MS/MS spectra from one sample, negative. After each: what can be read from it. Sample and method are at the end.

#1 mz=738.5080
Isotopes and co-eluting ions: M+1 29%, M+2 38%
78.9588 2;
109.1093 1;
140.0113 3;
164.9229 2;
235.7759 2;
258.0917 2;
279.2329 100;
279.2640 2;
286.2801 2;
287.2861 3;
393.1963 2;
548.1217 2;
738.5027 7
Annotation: Fragments are those of a phosphatidylethanolamine. Mass fits PE 18:2_18:2, C41H74NO8P, as [M-H]-. Chain lengths come from the fragments; sn-positions and double-bond positions are open. RT 16.1 min. Collision energy 30.
Peak assignments: m/z 279.2329 C18H31O2-; m/z 738.5027 C41H73NO8P- precursor

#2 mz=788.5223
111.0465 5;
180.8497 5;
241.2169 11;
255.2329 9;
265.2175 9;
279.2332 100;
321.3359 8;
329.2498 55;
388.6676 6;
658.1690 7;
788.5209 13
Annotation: Likely formula C45H76NO8P ([M-H]-, ion C45H75NO8P-). Class: Glycerophospholipids. (p = 0.93). RT 16.1 min. Collision energy 30.
Peak assignments: m/z 241.2169 C15H29O2-; m/z 255.2329 C16H31O2-; m/z 265.2175 C17H29O2-; m/z 279.2332 C18H31O2-; m/z 788.5209 C45H75NO8P- precursor

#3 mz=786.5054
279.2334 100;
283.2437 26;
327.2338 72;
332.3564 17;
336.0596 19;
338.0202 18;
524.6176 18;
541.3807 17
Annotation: Likely formula C45H74NO8P ([M-H]-, ion C45H73NO8P-). Class: Glycerophospholipids. (p = 0.96). RT 16.1 min. Collision energy 30.
Peak assignments: m/z 279.2334 C18H31O2-; m/z 283.2437 C21H31-; m/z 327.2338 C22H31O2-; m/z 338.0202 C14H11O8P-•; m/z 541.3807 C34H54O3P-

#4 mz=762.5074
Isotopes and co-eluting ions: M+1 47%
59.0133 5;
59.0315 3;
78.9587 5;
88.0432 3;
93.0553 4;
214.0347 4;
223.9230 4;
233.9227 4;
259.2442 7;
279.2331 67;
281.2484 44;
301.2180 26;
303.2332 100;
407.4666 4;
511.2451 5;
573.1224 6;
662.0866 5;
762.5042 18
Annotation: Likely formula C43H74NO8P ([M-H]-, ion C43H73NO8P-). Class: Glycerophospholipids. (p = 0.98). RT 16.1 min. Collision energy 30.
Peak assignments: m/z 59.0133 C2H3O2-; m/z 78.9587 O3P-; m/z 279.2331 C18H31O2-; m/z 281.2484 C18H33O2-; m/z 301.2180 C20H29O2-; m/z 303.2332 C20H31O2-; m/z 511.2451 C26H40O8P-; m/z 762.5042 C43H73NO8P- precursor

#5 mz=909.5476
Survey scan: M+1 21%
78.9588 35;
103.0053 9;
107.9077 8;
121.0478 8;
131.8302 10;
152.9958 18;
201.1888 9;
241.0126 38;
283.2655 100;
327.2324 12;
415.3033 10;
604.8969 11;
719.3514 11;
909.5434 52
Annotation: [M-H]- of PI 18:0_22:6, C49H83O13P (rule-based lipid annotation). Double-bond positions are not determined. RT 16.0 min. Collision energy 30.
Peak assignments: m/z 78.9588 O3P-; m/z 152.9958 C3H6O5P-; m/z 241.0126 C6H10O8P-; m/z 327.2324 C22H31O2-; m/z 909.5434 C49H82O13P- precursor

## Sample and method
MS platform: Thermo Q Exactive Orbitrap
Method: negative mode
Run type: pooled QC
Sample metadata: treatment: Control Diet; chromatography: Reversed phase; Imtakt Cadenza CD-C18 (150 x 2.1mm, 3um); material: Heart; sample source: Heart
Title: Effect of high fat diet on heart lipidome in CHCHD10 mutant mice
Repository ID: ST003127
